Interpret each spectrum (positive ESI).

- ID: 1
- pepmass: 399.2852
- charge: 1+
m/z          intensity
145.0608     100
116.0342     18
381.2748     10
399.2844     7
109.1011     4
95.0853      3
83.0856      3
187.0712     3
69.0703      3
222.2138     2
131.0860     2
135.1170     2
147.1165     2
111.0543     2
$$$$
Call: Ion formula C21H39N2O5+; adduct and structure open. Class: Carboxylic acids and derivatives. Eluted at 6.0 min.
Peaks:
399.2844 precursor
381.2748 C21H37N2O4+
145.0608 C5H9N2O3+
116.0342 C4H6NO3+

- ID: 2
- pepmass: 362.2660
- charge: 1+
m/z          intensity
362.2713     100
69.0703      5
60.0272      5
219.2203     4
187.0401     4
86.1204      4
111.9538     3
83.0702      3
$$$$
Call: Unassigned. Eluted at 6.0 min.

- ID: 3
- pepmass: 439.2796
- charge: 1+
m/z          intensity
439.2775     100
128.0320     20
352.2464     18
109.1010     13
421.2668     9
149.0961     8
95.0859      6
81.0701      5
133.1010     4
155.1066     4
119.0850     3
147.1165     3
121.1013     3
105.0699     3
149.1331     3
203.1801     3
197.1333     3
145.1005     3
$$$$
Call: Likely formula C21H40N2O6 ([M+Na]+, ion C21H40N2NaO6+). Class: Carboxylic acids and derivatives. Eluted at 6.0 min.
Structure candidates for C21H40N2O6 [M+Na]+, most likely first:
CCCCCCCCCCCCCC(O)CC(=O)NCC(=O)NC(CO)C(=O)O (in silico) (0.09)
CC(C)CCCCCCCCCCC(O)CC(=O)NCC(=O)NC(CO)C(=O)O (in silico) (0.07)
other (0.84)
Peaks:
439.2775 precursor
421.2668 C21H38N2NaO5+
352.2464 C18H35NNaO4+
203.1801 C15H23+
197.1333 C15H17+
155.1066 C9H15O2+
149.1331 C11H17+
149.0961 C10H13O+
147.1165 C11H15+
145.1005 C11H13+
133.1010 C10H13+
128.0320 C3H7NNaO3+
121.1013 C9H13+
119.0850 C9H11+
109.1010 C8H13+
105.0699 C8H9+
95.0859 C7H11+
81.0701 C6H9+

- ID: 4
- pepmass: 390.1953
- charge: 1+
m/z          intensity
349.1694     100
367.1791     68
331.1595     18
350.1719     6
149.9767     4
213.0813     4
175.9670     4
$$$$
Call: No confident match or formula. Eluted at 6.0 min.

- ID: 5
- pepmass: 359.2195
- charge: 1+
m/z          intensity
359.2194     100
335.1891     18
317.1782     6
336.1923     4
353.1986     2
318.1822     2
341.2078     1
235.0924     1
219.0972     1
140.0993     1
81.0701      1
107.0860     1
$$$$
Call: Not annotated. Eluted at 6.1 min.

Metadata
Source: Homo sapiens
Mass spectrometer: Q Exactive
Preparation in this study: Fecal samples resuspended in 5 or 50 percent ACN or MeOH; Q Exactive LC-MS/MS.
Run details: material: feces; extract: 5% acetonitrile
Dataset: Fecal characterization test dataset
